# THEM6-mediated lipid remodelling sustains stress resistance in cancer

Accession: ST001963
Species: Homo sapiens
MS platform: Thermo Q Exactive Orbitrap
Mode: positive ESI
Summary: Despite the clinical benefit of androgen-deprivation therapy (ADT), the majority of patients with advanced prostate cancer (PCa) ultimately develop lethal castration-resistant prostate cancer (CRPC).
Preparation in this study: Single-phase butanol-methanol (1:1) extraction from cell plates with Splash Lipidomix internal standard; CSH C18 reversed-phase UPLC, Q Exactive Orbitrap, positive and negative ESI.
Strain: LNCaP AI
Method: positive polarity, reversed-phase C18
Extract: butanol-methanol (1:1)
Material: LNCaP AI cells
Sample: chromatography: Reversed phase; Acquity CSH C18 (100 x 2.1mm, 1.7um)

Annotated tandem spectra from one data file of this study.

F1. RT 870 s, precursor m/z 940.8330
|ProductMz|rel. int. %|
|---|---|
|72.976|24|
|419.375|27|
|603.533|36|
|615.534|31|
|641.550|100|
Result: The ion is C60H110NO6+. Likely class: Glycerolipids. Confidence 1.00.
Peaks:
  m/z 641.550 C42H73O4+
  m/z 615.534 C40H71O4+
  m/z 603.533 C39H71O4+
  m/z 419.375 C27H49NO2+•

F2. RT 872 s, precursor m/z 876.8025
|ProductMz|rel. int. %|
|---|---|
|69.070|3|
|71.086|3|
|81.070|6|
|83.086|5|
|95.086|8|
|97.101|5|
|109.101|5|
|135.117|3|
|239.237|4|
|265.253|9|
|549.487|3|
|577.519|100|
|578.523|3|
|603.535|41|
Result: [M+NH4]+ of TG 52:2, C55H102O6 (rule-based lipid annotation). Sum composition; the individual chains are not resolved.
Peaks:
  m/z 603.535 C39H71O4+
  m/z 577.519 C37H69O4+
  m/z 265.253 C18H33O+
  m/z 109.101 C8H13+
  m/z 97.101 C7H13+
  m/z 95.086 C7H11+
  m/z 83.086 C6H11+
  m/z 81.070 C6H9+

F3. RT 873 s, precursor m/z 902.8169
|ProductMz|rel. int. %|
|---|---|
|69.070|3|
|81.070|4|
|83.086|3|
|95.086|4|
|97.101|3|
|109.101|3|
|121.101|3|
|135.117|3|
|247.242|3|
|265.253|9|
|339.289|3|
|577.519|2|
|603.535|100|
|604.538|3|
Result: Level 3: TG 54:3 | C57H104O6 | [M+NH4]+.
Peaks:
  m/z 603.535 C39H71O4+
  m/z 265.253 C18H33O+
  m/z 95.086 C7H11+

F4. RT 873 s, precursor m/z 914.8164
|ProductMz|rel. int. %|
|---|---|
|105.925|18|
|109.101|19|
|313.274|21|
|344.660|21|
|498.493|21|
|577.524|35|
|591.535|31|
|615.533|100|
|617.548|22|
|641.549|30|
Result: Level 3: TG 55:4 | C58H104O6 | [M+NH4]+.
Peaks:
  m/z 641.549 C42H73O4+
  m/z 615.533 C40H71O4+
  m/z 591.535 C38H71O4+
  m/z 313.274 C19H37O3+
  m/z 109.101 C8H13+

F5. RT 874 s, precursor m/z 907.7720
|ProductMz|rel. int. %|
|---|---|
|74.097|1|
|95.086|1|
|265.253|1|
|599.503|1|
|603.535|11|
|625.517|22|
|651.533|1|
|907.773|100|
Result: Tentative composition C57H104NaO6+.
Peaks:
  m/z 907.773 C57H104NaO6+ (precursor)
  m/z 265.253 C18H33O+
  m/z 95.086 C7H11+

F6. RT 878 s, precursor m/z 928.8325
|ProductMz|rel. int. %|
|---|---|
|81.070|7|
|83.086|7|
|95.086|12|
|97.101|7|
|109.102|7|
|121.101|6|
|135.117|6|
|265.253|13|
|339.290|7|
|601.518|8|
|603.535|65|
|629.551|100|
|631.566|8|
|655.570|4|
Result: [M+NH4]+ of TG 56:4, C59H106O6 (rule-based lipid annotation). Only the total of carbons and double bonds is known.
Peaks:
  m/z 631.566 C41H75O4+
  m/z 629.551 C41H73O4+
  m/z 603.535 C39H71O4+
  m/z 601.518 C39H69O4+
  m/z 339.290 C21H39O3+
  m/z 265.253 C18H33O+
  m/z 135.117 C10H15+
  m/z 121.101 C9H13+
  m/z 109.102 C8H13+
  m/z 97.101 C7H13+
  m/z 95.086 C7H11+
  m/z 83.086 C6H11+
  m/z 81.070 C6H9+

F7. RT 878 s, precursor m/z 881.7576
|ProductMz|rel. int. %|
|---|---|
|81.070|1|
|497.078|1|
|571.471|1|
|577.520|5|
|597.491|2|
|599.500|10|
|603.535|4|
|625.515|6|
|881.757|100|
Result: C55H102NaO6+; most likely C55H102O6 as [M+Na]+. No structure assigned. Likely class: Glycerolipids. Confidence 0.96.
Peaks:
  m/z 881.757 C55H102NaO6+ (precursor)
  m/z 625.515 C39H70NaO4+
  m/z 603.535 C39H71O4+
  m/z 599.500 C37H68NaO4+
  m/z 577.520 C37H69O4+
  m/z 81.070 C6H9+

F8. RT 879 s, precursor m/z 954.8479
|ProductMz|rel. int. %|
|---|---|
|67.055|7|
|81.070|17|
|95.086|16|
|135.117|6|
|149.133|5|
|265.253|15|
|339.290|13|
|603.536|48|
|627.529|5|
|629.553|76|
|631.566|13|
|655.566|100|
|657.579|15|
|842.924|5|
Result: triacylglycerol; TG 58:5; C61H108O6; [M+NH4]+. Sum composition; the individual chains are not resolved.
Peaks:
  m/z 655.566 C43H75O4+
  m/z 631.566 C41H75O4+
  m/z 629.553 C41H73O4+
  m/z 603.536 C39H71O4+
  m/z 339.290 C21H39O3+
  m/z 265.253 C18H33O+
  m/z 149.133 C11H17+
  m/z 135.117 C10H15+
  m/z 95.086 C7H11+
  m/z 81.070 C6H9+
  m/z 67.055 C5H7+

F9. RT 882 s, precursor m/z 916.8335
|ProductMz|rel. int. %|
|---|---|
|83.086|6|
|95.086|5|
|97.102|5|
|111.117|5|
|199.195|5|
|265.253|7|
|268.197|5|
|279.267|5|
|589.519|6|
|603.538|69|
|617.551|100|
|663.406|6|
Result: Lipid: TG 55:3 (C58H106O6, [M+NH4]+).
Peaks:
  m/z 617.551 C40H73O4+
  m/z 589.519 C38H69O4+
  m/z 279.267 C19H35O+
  m/z 265.253 C18H33O+
  m/z 111.117 C8H15+
  m/z 97.102 C7H13+
  m/z 95.086 C7H11+
  m/z 83.086 C6H11+

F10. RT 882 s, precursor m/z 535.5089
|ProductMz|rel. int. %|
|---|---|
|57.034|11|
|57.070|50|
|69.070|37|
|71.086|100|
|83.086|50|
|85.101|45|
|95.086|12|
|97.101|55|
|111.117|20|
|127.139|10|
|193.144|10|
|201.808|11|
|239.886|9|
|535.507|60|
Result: The ion is best explained as C35H67O3+.
Peaks:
  m/z 535.507 C35H67O3+ (precursor)
  m/z 111.117 C8H15+
  m/z 97.101 C7H13+
  m/z 95.086 C7H11+
  m/z 85.101 C6H13+
  m/z 83.086 C6H11+
  m/z 71.086 C5H11+
  m/z 69.070 C5H9+
  m/z 57.070 C4H9+
  m/z 57.034 C3H5O+

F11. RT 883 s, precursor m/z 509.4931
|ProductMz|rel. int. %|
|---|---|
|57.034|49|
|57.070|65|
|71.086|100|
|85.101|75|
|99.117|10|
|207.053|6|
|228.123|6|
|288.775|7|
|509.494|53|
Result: Tentative composition C33H65O3+. Confidence 0.80.
Peaks:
  m/z 509.494 C33H65O3+ (precursor)
  m/z 99.117 C7H15+
  m/z 85.101 C6H13+
  m/z 71.086 C5H11+
  m/z 57.070 C4H9+
  m/z 57.034 C3H5O+

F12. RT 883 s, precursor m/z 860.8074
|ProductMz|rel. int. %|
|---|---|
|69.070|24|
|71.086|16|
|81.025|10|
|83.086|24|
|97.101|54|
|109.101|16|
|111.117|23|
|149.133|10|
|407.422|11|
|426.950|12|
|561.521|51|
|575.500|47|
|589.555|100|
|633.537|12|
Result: C55H106NO5+; most likely C55H102O5 as [M+NH4]+. No structure assigned. Likely class: Glycerolipids. Confidence 0.95.
Peaks:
  m/z 589.555 C39H73O3+
  m/z 149.133 C11H17+
  m/z 111.117 C8H15+
  m/z 109.101 C8H13+
  m/z 97.101 C7H13+
  m/z 83.086 C6H11+
  m/z 71.086 C5H11+
  m/z 69.070 C5H9+

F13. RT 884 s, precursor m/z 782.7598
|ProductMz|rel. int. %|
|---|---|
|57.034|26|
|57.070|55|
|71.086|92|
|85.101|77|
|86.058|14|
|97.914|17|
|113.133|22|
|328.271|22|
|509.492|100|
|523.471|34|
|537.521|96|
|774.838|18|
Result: C49H100NO5+; most likely C49H96O5 as [M+NH4]+. No structure assigned. Likely class: Glycerolipids. Confidence 0.98.
Peaks:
  m/z 509.492 C33H65O3+
  m/z 113.133 C8H17+
  m/z 85.101 C6H13+
  m/z 71.086 C5H11+
  m/z 57.070 C4H9+
  m/z 57.034 C3H5O+

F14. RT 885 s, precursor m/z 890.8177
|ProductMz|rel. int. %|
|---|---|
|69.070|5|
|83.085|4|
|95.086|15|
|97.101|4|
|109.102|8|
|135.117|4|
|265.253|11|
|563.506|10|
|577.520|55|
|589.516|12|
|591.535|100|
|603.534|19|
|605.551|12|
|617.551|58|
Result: [M+NH4]+ of TG 53:2, C56H104O6 (rule-based lipid annotation). Sum composition; the individual chains are not resolved.
Peaks:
  m/z 617.551 C40H73O4+
  m/z 605.551 C39H73O4+
  m/z 603.534 C39H71O4+
  m/z 591.535 C38H71O4+
  m/z 577.520 C37H69O4+
  m/z 563.506 C36H67O4+
  m/z 265.253 C18H33O+
  m/z 135.117 C10H15+
  m/z 109.102 C8H13+
  m/z 97.101 C7H13+
  m/z 95.086 C7H11+
  m/z 83.085 C6H11+
  m/z 69.070 C5H9+

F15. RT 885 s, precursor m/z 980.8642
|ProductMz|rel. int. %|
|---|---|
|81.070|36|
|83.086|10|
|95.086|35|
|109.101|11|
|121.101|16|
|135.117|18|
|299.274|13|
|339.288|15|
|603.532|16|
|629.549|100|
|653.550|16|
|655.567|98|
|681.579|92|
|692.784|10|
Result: triacylglycerol; TG 60:6; C63H110O6; [M+NH4]+. Sum composition; the individual chains are not resolved.
Peaks:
  m/z 681.579 C45H77O4+
  m/z 655.567 C43H75O4+
  m/z 653.550 C43H73O4+
  m/z 629.549 C41H73O4+
  m/z 299.274 C22H35+
  m/z 135.117 C10H15+
  m/z 121.101 C9H13+
  m/z 109.101 C8H13+
  m/z 95.086 C7H11+
  m/z 83.086 C6H11+
  m/z 81.070 C6H9+

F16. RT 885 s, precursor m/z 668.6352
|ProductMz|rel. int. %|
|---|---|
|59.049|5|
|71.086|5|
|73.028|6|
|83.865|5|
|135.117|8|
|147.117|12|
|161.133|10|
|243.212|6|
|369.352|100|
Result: Lipid: CE 18:1 (C45H78O2, [M+NH4]+). Double-bond position and branching are not determined.
Peaks:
  m/z 369.352 C27H45+
  m/z 161.133 C12H17+
  m/z 147.117 C11H15+
  m/z 135.117 C10H15+
  m/z 73.028 C3H5O2+
  m/z 71.086 C5H11+
  m/z 59.049 C3H7O+

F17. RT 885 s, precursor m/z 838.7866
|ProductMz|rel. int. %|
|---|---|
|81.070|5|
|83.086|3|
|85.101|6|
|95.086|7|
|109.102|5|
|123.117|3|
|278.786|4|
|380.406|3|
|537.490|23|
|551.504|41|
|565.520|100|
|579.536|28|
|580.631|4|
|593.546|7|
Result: [M+NH4]+ of TG 49:0, C52H100O6 (rule-based lipid annotation). Only the total of carbons and double bonds is known.
Peaks:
  m/z 579.536 C37H71O4+
  m/z 565.520 C36H69O4+
  m/z 551.504 C35H67O4+
  m/z 537.490 C34H65O4+
  m/z 109.102 C8H13+
  m/z 95.086 C7H11+
  m/z 85.101 C6H13+
  m/z 81.070 C6H9+

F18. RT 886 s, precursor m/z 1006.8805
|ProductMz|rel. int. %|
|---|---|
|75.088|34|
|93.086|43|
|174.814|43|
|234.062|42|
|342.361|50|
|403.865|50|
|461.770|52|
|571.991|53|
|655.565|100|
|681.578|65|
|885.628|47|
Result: [M+NH4]+ of TG 62:7, C65H112O6 (rule-based lipid annotation).
Peaks:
  m/z 655.565 C43H75O4+

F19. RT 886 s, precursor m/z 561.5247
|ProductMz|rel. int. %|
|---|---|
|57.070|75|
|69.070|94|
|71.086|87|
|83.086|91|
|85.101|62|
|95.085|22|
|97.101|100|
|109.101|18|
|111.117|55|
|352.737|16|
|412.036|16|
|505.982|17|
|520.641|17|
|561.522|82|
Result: Tentative composition C37H69O3+. Confidence 0.70.
Peaks:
  m/z 561.522 C37H69O3+ (precursor)
  m/z 111.117 C8H15+
  m/z 109.101 C8H13+
  m/z 97.101 C7H13+
  m/z 95.085 C7H11+
  m/z 85.101 C6H13+
  m/z 83.086 C6H11+
  m/z 71.086 C5H11+
  m/z 69.070 C5H9+
  m/z 57.070 C4H9+

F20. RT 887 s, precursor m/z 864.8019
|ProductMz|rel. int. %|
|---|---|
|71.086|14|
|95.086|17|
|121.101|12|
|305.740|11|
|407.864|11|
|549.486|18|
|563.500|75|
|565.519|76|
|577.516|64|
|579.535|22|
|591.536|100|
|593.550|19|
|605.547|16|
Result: Level 3: TG 51:1 | C54H102O6 | [M+NH4]+.
Peaks:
  m/z 593.550 C38H73O4+
  m/z 591.536 C38H71O4+
  m/z 579.535 C37H71O4+
  m/z 565.519 C36H69O4+
  m/z 549.486 C35H65O4+
  m/z 121.101 C9H13+
  m/z 95.086 C7H11+
  m/z 71.086 C5H11+

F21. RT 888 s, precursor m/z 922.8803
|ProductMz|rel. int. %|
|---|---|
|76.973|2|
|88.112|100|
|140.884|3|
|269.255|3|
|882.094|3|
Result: The ion is C58H116NO6+. Likely class: Glycerolipids. Confidence 0.95.

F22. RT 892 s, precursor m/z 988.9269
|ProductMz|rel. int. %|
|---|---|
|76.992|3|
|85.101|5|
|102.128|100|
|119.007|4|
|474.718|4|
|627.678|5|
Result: The ion is C63H122NO6+. Likely class: Glycerolipids. Confidence 0.96.
Peaks:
  m/z 627.678 C45H87+
  m/z 85.101 C6H13+

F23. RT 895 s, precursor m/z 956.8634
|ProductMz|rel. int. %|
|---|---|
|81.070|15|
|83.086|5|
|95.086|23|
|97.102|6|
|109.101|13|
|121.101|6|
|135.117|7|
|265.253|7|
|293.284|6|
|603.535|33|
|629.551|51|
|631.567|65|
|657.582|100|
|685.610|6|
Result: [M+NH4]+ of TG 58:4, C61H110O6 (rule-based lipid annotation).
Peaks:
  m/z 657.582 C43H77O4+
  m/z 631.567 C41H75O4+
  m/z 629.551 C41H73O4+
  m/z 603.535 C39H71O4+
  m/z 293.284 C20H37O+
  m/z 265.253 C18H33O+
  m/z 135.117 C10H15+
  m/z 121.101 C9H13+
  m/z 109.101 C8H13+
  m/z 97.102 C7H13+
  m/z 95.086 C7H11+
  m/z 83.086 C6H11+
  m/z 81.070 C6H9+

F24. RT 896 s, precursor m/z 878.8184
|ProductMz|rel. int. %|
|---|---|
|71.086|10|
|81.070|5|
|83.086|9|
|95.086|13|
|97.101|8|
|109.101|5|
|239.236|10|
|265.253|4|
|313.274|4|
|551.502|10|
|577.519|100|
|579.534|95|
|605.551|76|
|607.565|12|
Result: [M+NH4]+ of TG 52:1, C55H104O6 (rule-based lipid annotation).
Peaks:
  m/z 607.565 C39H75O4+
  m/z 605.551 C39H73O4+
  m/z 579.534 C37H71O4+
  m/z 577.519 C37H69O4+
  m/z 551.502 C35H67O4+
  m/z 313.274 C19H37O3+
  m/z 239.236 C16H31O+
  m/z 109.101 C8H13+
  m/z 97.101 C7H13+
  m/z 95.086 C7H11+
  m/z 83.086 C6H11+
  m/z 81.070 C6H9+
  m/z 71.086 C5H11+

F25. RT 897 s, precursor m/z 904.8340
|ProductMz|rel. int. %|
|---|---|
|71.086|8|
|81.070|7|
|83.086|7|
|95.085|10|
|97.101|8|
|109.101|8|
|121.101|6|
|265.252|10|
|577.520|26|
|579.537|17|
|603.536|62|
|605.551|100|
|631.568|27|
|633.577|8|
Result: triacylglycerol; TG 54:2; C57H106O6; [M+NH4]+. Sum composition; the individual chains are not resolved.
Peaks:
  m/z 631.568 C41H75O4+
  m/z 605.551 C39H73O4+
  m/z 603.536 C39H71O4+
  m/z 579.537 C37H71O4+
  m/z 577.520 C37H69O4+
  m/z 265.252 C18H33O+
  m/z 121.101 C9H13+
  m/z 109.101 C8H13+
  m/z 97.101 C7H13+
  m/z 95.085 C7H11+
  m/z 83.086 C6H11+
  m/z 81.070 C6H9+
  m/z 71.086 C5H11+

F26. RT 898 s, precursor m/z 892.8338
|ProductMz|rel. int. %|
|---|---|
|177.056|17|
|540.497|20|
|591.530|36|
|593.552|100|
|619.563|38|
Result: C56H110NO6+; most likely C56H106O6 as [M+NH4]+. No structure assigned. Likely class: Glycerolipids. Confidence 0.95.
Possible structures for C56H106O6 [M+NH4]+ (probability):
  CCCCCCCCC=CCCCCCCCC(=O)COC(COC(=O)CCCCCCCCCCCCCCC)COC(=O)CCCCCCCCCCCCCCCCC: 12%
  none of these: 88%
Peaks:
  m/z 593.552 C38H73O4+
  m/z 540.497 C33H66NO4+

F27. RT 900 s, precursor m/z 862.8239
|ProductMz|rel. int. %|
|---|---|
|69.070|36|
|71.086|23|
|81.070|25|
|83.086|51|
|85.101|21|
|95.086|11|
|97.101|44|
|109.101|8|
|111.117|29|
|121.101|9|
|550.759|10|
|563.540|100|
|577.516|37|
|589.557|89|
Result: C55H108NO5+; most likely C55H104O5 as [M+NH4]+. No structure assigned. Likely class: Glycerolipids. Confidence 0.97.
Peaks:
  m/z 589.557 C39H73O3+
  m/z 563.540 C37H71O3+
  m/z 121.101 C9H13+
  m/z 111.117 C8H15+
  m/z 109.101 C8H13+
  m/z 97.101 C7H13+
  m/z 95.086 C7H11+
  m/z 85.101 C6H13+
  m/z 83.086 C6H11+
  m/z 81.070 C6H9+
  m/z 71.086 C5H11+
  m/z 69.070 C5H9+

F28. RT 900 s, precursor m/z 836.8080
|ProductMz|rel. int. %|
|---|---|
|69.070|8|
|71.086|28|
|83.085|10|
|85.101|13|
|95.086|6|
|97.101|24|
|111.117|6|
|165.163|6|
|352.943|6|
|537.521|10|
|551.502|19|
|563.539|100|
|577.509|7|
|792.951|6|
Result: Tentative composition C53H106NO5+.
Peaks:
  m/z 563.539 C37H71O3+
  m/z 551.502 C35H67O4+
  m/z 165.163 C12H21+
  m/z 111.117 C8H15+
  m/z 97.101 C7H13+
  m/z 95.086 C7H11+
  m/z 85.101 C6H13+
  m/z 83.085 C6H11+
  m/z 71.086 C5H11+
  m/z 69.070 C5H9+

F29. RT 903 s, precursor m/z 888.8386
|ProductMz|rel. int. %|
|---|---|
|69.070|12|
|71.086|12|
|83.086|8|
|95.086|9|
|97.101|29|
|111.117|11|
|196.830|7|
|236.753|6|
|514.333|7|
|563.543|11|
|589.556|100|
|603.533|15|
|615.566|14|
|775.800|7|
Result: Tentative: TG O-54:3 (C57H106O5, [M+NH4]+). Only the total of carbons and double bonds is known. (ether triacylglycerol).
Peaks:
  m/z 603.533 C39H71O4+
  m/z 589.556 C39H73O3+
  m/z 111.117 C8H15+
  m/z 97.101 C7H13+
  m/z 83.086 C6H11+
  m/z 71.086 C5H11+

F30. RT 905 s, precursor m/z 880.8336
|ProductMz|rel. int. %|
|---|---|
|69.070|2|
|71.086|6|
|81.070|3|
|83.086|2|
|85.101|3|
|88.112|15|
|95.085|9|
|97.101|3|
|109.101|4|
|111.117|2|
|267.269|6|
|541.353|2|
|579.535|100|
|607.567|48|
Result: The ion is C55H110NO6+. Likely class: Glycerolipids. Confidence 1.00.
Peaks:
  m/z 607.567 C39H75O4+
  m/z 579.535 C37H71O4+
  m/z 267.269 C18H35O+
  m/z 95.085 C7H11+
  m/z 71.086 C5H11+
